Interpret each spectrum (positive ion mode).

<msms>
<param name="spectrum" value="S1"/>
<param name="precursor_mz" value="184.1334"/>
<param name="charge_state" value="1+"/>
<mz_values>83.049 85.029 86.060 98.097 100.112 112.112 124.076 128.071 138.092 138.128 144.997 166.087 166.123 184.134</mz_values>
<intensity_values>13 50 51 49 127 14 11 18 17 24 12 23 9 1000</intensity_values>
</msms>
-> Composition C10H18NO2+; not identified further. Elutes at 7.0 min.
Peak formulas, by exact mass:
184.134 = C10H18NO2+ (precursor)
166.123 = C10H16NO+ loss of H2O
138.128 = C9H16N+ loss of CH2O2
138.092 = C8H12NO+ loss of C2H6O
128.071 = C6H10NO2+ loss of C4H8
124.076 = C7H10NO+ loss of C3H8O
112.112 = C7H14N+ loss of C3H4O2
100.112 = C6H14N+ loss of C4H4O2
98.097 = C6H12N+ loss of C4H6O2
86.060 = C4H8NO+ loss of C6H10O
85.029 = C4H5O2+ loss of C6H13N
83.049 = C5H7O+

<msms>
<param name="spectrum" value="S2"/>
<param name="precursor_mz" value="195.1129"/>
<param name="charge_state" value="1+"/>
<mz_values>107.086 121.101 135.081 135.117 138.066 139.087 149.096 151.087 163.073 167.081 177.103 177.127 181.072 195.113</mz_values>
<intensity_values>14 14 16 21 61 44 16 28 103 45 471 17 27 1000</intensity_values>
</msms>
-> Composition C10H15N2O2+; not identified further. Elutes at 8.3 min.
Peak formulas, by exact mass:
195.113 = C10H15N2O2+ (precursor)
177.103 = C10H13N2O+ loss of H2O
167.081 = C8H11N2O2+ loss of C2H4
151.087 = C8H11N2O+ loss of C2H4O
139.087 = C7H11N2O+ loss of C3H4O

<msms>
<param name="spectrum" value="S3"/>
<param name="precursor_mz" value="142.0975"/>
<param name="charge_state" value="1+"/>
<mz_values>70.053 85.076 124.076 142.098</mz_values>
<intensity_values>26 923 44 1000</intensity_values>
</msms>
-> Composition C6H12N3O+; not identified further. Possibly formed in the source. Elutes at 6.8 min.
Peak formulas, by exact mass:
142.098 = C6H12N3O+ (precursor)
85.076 = C4H9N2+ loss of C2H3NO

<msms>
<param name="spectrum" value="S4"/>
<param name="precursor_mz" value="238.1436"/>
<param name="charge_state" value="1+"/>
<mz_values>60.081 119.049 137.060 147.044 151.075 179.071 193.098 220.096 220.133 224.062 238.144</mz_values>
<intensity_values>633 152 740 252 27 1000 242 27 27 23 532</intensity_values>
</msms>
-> Ion C13H20NO3+, likely [M]+ of C13H20NO3; structure open. Elutes at 6.1 min.
Chance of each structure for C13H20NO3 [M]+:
COC(=O)C(Cc1ccc(O)cc1)[N+](C)(C)C (in silico) (22%)
not listed (78%)
Peak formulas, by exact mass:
238.144 = C13H20NO3+ (precursor)
179.071 = C10H11O3+ loss of C3H9N
137.060 = C8H9O2+
119.049 = C8H7O+
60.081 = C3H10N+

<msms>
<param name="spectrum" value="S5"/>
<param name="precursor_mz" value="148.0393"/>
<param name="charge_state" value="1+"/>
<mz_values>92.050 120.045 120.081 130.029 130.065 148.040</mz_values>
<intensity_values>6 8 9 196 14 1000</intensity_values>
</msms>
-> Composition C8H6NO2+; not identified further. Elutes at 7.0 min.
Peak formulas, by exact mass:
148.040 = C8H6NO2+ (precursor)
120.045 = C7H6NO+ loss of CO

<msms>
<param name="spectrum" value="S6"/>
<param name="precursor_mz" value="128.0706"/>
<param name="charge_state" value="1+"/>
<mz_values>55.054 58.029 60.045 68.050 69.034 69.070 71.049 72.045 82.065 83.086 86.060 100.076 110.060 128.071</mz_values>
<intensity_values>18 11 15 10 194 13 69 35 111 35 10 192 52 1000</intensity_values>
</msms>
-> Ion C6H10NO2+, likely [M+H]+ of C6H9NO2; structure open. Elutes at 6.8 min.
Peak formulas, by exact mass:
128.071 = C6H10NO2+ (precursor)
110.060 = C6H8NO+ loss of H2O
100.076 = C5H10NO+ loss of CO
86.060 = C4H8NO+ loss of C2H2O
82.065 = C5H8N+ loss of CH2O2
72.045 = C3H6NO+ loss of C3H4O
71.049 = C4H7O+ loss of C2H3NO
69.070 = C5H9+ loss of CHNO2
69.034 = C4H5O+ loss of C2H5NO
68.050 = C4H6N+ loss of C2H4O2
60.045 = C2H6NO+ loss of C4H4O
58.029 = C2H4NO+ loss of C4H6O
55.054 = C4H7+ loss of C2H3NO2

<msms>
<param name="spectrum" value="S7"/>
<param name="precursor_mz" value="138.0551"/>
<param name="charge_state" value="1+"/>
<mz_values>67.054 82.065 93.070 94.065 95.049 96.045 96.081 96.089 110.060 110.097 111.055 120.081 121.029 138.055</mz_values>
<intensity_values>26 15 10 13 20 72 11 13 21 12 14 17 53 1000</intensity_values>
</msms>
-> Composition C7H8NO2+; not identified further. Elutes at 5.4 min.
Peak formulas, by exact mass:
138.055 = C7H8NO2+ (precursor)
121.029 = C7H5O2+ loss of NH3
110.060 = C6H8NO+ loss of CO
96.045 = C5H6NO+ loss of C2H2O
95.049 = C6H7O+ loss of HNCO
94.065 = C6H8N+ loss of CO2
82.065 = C5H8N+ loss of C2O2
67.054 = C5H7+ loss of C2HNO2

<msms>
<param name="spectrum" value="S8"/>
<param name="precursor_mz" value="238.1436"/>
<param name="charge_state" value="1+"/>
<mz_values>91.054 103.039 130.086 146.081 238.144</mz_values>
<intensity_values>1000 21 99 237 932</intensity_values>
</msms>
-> Composition C13H20NO3+; not identified further. Elutes at 6.8 min.
Peak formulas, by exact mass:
238.144 = C13H20NO3+ (precursor)
146.081 = C6H12NO3+ loss of C7H8
130.086 = C6H12NO2+
91.054 = C7H7+

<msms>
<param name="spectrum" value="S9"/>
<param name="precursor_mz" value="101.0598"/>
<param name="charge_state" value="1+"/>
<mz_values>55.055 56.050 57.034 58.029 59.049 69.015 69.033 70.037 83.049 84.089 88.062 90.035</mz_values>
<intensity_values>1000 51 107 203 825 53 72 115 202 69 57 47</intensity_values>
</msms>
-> Composition C5H9O2+; not identified further. Possibly formed in the source. Elutes at 5.3 min.
Peak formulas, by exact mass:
83.049 = C5H7O+ loss of H2O
69.033 = C4H5O+ loss of CH4O
59.049 = C3H7O+ loss of C2H2O
57.034 = C3H5O+ loss of C2H4O
55.055 = C4H7+ loss of CH2O2

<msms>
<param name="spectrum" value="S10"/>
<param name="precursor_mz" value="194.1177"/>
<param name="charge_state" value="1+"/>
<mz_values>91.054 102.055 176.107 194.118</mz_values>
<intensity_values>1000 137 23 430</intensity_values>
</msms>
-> Composition C11H16NO2+; not identified further. Elutes at 7.1 min.
Peak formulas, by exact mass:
194.118 = C11H16NO2+ (precursor)
102.055 = C4H8NO2+ loss of C7H8
91.054 = C7H7+

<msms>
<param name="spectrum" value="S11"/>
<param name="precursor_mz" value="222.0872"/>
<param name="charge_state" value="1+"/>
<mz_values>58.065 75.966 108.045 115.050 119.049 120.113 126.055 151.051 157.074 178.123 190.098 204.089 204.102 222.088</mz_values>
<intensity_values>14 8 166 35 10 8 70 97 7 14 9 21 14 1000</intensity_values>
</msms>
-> Formula only (level 4): C10H11N3O3, [M+H]+. Elutes at 5.8 min.
Peak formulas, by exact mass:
222.088 = C10H12N3O3+ (precursor)
151.051 = C7H7N2O2+ loss of C3H5NO
126.055 = C6H8NO2+ loss of C4H4N2O
119.049 = C8H7O+
115.050 = C4H7N2O2+
108.045 = C6H6NO+
58.065 = C3H8N+

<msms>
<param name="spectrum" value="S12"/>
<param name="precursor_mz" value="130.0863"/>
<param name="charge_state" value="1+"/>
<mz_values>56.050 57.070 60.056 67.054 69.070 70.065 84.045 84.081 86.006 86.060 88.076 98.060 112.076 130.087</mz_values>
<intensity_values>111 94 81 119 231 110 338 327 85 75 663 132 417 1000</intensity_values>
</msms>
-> Composition C6H12NO2+; not identified further. Elutes at 5.2 min.
Peak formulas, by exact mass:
130.087 = C6H12NO2+ (precursor)
112.076 = C6H10NO+ loss of H2O
98.060 = C5H8NO+ loss of CH4O
88.076 = C4H10NO+ loss of C2H2O
86.060 = C4H8NO+ loss of C2H4O
84.081 = C5H10N+ loss of CH2O2
84.045 = C4H6NO+ loss of C2H6O
70.065 = C4H8N+ loss of C2H4O2
69.070 = C5H9+ loss of CH3NO2
67.054 = C5H7+ loss of CH5NO2
57.070 = C4H9+ loss of C2H3NO2
56.050 = C3H6N+ loss of C3H6O2

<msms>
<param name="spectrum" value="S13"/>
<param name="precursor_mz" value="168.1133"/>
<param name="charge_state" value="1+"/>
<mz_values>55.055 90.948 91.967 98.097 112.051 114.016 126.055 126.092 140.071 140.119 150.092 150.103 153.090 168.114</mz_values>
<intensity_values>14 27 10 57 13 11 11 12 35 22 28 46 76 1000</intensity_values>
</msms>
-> Ion C8H14N3O+, likely [M+H]+ of C8H13N3O; structure open. Elutes at 7.6 min.
Peak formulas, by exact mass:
168.114 = C8H14N3O+ (precursor)
153.090 = C7H11N3O+•
150.103 = C8H12N3+ loss of H2O
140.119 = C7H14N3+ loss of CO
126.092 = C7H12NO+ loss of CH2N2
112.051 = C4H6N3O+ loss of C4H8
98.097 = C6H12N+ loss of C2H2N2O
55.055 = C4H7+

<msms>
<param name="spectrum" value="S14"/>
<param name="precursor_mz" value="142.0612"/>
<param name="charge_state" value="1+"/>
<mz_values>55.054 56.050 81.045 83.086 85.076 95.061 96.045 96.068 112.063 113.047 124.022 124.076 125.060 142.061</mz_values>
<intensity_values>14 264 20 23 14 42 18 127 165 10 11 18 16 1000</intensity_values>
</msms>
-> Neutral formula C5H7N3O2 ([M+H]+); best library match dimetridazole, SMILES c1(C)ncc([N+](=O)[O-])n1C. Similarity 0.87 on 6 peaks. Elutes at 7.8 min.
Peak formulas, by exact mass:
142.061 = C5H8N3O2+ (precursor)
81.045 = C4H5N2+ loss of CH3NO2
56.050 = C3H6N+ loss of C2H2N2O2

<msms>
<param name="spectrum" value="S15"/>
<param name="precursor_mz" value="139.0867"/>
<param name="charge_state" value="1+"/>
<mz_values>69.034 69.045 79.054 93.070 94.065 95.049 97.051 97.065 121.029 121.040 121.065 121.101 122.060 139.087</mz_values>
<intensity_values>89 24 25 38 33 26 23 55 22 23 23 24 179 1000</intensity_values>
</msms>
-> Ion C7H11N2O+, likely [M+H]+ of C7H10N2O; structure open. Elutes at 5.5 min.
Peak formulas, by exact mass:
139.087 = C7H11N2O+ (precursor)
122.060 = C7H8NO+ loss of NH3
97.065 = C6H9O+ loss of CH2N2
95.049 = C6H7O+ loss of CH4N2
94.065 = C6H8N+ loss of CH3NO
79.054 = C6H7+ loss of CH4N2O
69.045 = C3H5N2+ loss of C4H6O
69.034 = C4H5O+ loss of C3H6N2

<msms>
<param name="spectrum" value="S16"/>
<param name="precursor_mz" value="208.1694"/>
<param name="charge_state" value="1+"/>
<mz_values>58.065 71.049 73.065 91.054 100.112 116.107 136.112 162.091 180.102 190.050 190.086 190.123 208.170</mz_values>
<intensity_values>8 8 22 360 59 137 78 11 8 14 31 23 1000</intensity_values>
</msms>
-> Composition C13H22NO+; not identified further. Elutes at 7.2 min.
Chance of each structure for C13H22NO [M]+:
C[N+](C)(CCCCO)Cc1ccccc1 (in silico) (14%)
CCC(O)C[N+](C)(C)Cc1ccccc1 (in silico) (8%)
not listed (78%)
Peak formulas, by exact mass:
208.170 = C13H22NO+ (precursor)
136.112 = C9H14N+ loss of C4H8O
116.107 = C6H14NO+ loss of C7H8
100.112 = C6H14N+
91.054 = C7H7+
73.065 = C4H9O+

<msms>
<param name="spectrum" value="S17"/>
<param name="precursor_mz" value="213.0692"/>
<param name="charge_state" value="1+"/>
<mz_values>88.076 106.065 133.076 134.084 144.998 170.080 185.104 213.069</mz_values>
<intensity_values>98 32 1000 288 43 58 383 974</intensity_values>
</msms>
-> Ion C9H13N2O2S+, likely [M+H]+ of C9H12N2O2S; structure open. Elutes at 6.1 min.
Peak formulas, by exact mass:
213.069 = C9H13N2O2S+ (precursor)
134.084 = C8H10N2+•
133.076 = C8H9N2+ loss of CH4O2S
88.076 = C4H10NO+

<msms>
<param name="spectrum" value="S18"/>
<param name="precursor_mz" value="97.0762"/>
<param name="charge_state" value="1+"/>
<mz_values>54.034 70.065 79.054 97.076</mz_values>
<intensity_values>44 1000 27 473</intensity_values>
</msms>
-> Ion C5H9N2+, likely [M+H]+ of C5H8N2; structure open. Elutes at 5.3 min.
Chance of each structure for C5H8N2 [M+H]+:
pyrrolidine-2-carbonitrile, N#CC1CCCN1 (30%)
not listed (70%)
Peak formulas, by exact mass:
97.076 = C5H9N2+ (precursor)
70.065 = C4H8N+ loss of HCN
54.034 = C3H4N+ loss of C2H5N

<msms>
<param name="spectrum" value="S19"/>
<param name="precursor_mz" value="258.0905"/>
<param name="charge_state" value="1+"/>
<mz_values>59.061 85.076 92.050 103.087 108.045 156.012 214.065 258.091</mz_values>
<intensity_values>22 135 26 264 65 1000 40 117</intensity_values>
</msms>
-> Ion C10H16N3O3S+, likely [M+H]+ of C10H15N3O3S; structure open. Elutes at 5.2 min.
Peak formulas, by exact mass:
258.091 = C10H16N3O3S+ (precursor)
214.065 = C8H12N3O2S+ loss of C2H4O
156.012 = C6H6NO2S+
108.045 = C6H6NO+
103.087 = C4H11N2O+
85.076 = C4H9N2+

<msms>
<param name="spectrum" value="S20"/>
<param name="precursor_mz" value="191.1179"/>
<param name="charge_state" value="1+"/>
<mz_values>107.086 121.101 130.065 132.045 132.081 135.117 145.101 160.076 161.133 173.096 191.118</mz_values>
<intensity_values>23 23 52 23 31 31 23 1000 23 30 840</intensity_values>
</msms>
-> Ion C11H15N2O+, likely [M+H]+ of C11H14N2O; structure open. Elutes at 7.0 min.
Chance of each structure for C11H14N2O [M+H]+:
N-Methylserotonin, CNCCc1c[nH]c2ccc(O)cc12 (21%)
alline, CN1CCC2(O)c3ccccc3NC12 (5%)
not listed (74%)
Peak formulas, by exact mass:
191.118 = C11H15N2O+ (precursor)
160.076 = C10H10NO+ loss of CH5N
130.065 = C9H8N+ loss of C2H7NO

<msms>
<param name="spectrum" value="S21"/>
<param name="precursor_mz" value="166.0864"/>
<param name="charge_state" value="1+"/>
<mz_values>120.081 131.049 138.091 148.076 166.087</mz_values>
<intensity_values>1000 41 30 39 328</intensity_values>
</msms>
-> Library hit: Phenylalanine; C9H11NO2; [M+H]+; NC(Cc1ccccc1)C(=O)O. No standard was run, so an isomer is possible. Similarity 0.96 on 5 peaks. Elutes at 6.3 min.
Peak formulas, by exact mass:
166.087 = C9H12NO2+ (precursor)
131.049 = C9H7O+ loss of H2O + NH3
120.081 = C8H10N+ loss of CH2O2

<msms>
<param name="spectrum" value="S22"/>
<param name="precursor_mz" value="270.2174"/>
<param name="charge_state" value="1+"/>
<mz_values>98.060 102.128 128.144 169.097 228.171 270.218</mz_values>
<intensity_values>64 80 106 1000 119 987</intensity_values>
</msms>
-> Putatively pramiracetam (C14H27N3O2, [M+H]+): CC(C)N(CCNC(=O)CN1CCCC1=O)C(C)C No standard was run, so an isomer is possible. Elutes at 5.3 min.
Peak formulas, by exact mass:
270.218 = C14H28N3O2+ (precursor)
228.171 = C11H22N3O2+ loss of C3H6
169.097 = C8H13N2O2+
128.144 = C8H18N+
102.128 = C6H16N+
98.060 = C5H8NO+

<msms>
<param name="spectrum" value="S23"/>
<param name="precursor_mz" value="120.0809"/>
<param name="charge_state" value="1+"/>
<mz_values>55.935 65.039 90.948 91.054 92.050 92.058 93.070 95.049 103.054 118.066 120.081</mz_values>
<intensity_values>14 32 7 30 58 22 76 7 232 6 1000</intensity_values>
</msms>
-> Composition C8H10N+; not identified further. Possibly formed in the source. Elutes at 6.4 min.
Peak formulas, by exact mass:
120.081 = C8H10N+ (precursor)
103.054 = C8H7+ loss of NH3
93.070 = C7H9+ loss of HCN
92.050 = C6H6N+ loss of C2H4
91.054 = C7H7+ loss of CH3N
65.039 = C5H5+ loss of C3H5N

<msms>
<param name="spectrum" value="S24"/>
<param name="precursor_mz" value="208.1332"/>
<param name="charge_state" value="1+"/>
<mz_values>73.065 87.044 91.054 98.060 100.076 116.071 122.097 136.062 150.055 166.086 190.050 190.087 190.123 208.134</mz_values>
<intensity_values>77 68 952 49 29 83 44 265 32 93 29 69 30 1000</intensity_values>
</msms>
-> Composition C12H18NO2+; not identified further. Elutes at 8.3 min.
Peak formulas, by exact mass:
208.134 = C12H18NO2+ (precursor)
166.086 = C9H12NO2+ loss of C3H6
122.097 = C8H12N+ loss of C4H6O2
116.071 = C5H10NO2+ loss of C7H8
98.060 = C5H8NO+
91.054 = C7H7+
87.044 = C4H7O2+
73.065 = C4H9O+

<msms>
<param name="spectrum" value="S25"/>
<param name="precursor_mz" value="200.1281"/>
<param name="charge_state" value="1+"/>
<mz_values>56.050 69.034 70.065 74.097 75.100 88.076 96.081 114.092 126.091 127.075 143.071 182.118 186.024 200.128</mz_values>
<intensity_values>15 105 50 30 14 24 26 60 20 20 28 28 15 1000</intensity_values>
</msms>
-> Composition C10H18NO3+; not identified further. Elutes at 8.1 min.
Peak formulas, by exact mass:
200.128 = C10H18NO3+ (precursor)
182.118 = C10H16NO2+ loss of H2O
143.071 = C7H11O3+ loss of C3H7N
127.075 = C7H11O2+ loss of C3H7NO
126.091 = C7H12NO+ loss of C3H6O2
114.092 = C6H12NO+ loss of C4H6O2
96.081 = C6H10N+
88.076 = C4H10NO+
74.097 = C4H12N+
70.065 = C4H8N+
69.034 = C4H5O+
56.050 = C3H6N+

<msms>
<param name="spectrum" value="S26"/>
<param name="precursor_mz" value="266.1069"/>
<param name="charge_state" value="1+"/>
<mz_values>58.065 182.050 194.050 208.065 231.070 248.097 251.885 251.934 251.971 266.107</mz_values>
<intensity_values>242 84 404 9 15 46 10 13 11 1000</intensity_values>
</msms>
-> Ion C11H16N5OS+, likely [M+H]+ of C11H15N5OS; structure open. Elutes at 5.9 min.
Chance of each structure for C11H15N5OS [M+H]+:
CSc1nc(NCC=C(C)CO)c2[nH]cnc2n1 (49%)
not listed (51%)
Peak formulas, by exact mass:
266.107 = C11H16N5OS+ (precursor)
248.097 = C11H14N5S+ loss of H2O
194.050 = C7H8N5S+ loss of C4H8O
182.050 = C6H8N5S+ loss of C5H8O
58.065 = C3H8N+

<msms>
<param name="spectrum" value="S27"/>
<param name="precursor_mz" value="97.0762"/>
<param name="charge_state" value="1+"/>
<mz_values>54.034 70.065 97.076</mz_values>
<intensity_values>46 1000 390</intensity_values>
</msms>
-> Ion C5H9N2+, likely [M+H]+ of C5H8N2; structure open. Elutes at 5.6 min.
Chance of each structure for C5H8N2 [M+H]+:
pyrrolidine-2-carbonitrile, N#CC1CCCN1 (30%)
not listed (70%)
Peak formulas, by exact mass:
97.076 = C5H9N2+ (precursor)
70.065 = C4H8N+ loss of HCN
54.034 = C3H4N+ loss of C2H5N

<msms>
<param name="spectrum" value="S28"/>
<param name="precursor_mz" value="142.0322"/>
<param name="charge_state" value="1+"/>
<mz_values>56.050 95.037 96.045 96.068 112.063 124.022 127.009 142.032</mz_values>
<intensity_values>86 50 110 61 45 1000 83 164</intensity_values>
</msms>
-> Composition C6H8NOS+; not identified further. Elutes at 8.0 min.
Peak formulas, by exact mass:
142.032 = C6H8NOS+ (precursor)
124.022 = C6H6NS+ loss of H2O
96.045 = C5H6NO+ loss of CH2S
56.050 = C3H6N+ loss of C3H2OS

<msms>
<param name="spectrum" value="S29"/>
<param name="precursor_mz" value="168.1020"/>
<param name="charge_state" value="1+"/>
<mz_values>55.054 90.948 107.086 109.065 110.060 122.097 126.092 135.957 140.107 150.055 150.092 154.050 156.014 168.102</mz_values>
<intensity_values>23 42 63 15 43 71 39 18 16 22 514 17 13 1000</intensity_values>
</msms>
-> Ion C9H14NO2+, likely [M+H]+ of C9H13NO2; structure open. Elutes at 8.1 min.
Peak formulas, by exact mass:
168.102 = C9H14NO2+ (precursor)
150.092 = C9H12NO+ loss of H2O
126.092 = C7H12NO+ loss of C2H2O
122.097 = C8H12N+ loss of CH2O2
110.060 = C6H8NO+ loss of C3H6O
107.086 = C8H11+ loss of CH3NO2
55.054 = C4H7+

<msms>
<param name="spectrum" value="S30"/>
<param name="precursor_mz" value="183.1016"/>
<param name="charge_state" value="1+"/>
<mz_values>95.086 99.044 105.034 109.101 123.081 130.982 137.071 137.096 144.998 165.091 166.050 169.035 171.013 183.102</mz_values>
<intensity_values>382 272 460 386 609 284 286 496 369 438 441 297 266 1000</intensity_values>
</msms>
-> Composition C10H15O3+; not identified further. Elutes at 7.8 min.
Peak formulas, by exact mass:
183.102 = C10H15O3+ (precursor)
165.091 = C10H13O2+ loss of H2O
137.096 = C9H13O+ loss of CH2O2
123.081 = C8H11O+ loss of C2H4O2
109.101 = C8H13+ loss of C2H2O3
105.034 = C7H5O+ loss of C3H10O2
99.044 = C5H7O2+ loss of C5H8O
95.086 = C7H11+ loss of C3H4O3

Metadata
MS platform: Q Exactive HF
Study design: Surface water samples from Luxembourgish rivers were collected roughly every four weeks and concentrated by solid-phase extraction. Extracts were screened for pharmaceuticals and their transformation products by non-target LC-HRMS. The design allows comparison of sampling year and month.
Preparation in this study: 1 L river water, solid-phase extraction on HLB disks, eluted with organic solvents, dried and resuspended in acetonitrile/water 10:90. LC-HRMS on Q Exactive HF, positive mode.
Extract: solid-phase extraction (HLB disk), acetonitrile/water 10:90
Material: river surface water
Setting: river, Luxembourg monitoring
Method: LC-HRMS Q Exactive HF, positive mode
Data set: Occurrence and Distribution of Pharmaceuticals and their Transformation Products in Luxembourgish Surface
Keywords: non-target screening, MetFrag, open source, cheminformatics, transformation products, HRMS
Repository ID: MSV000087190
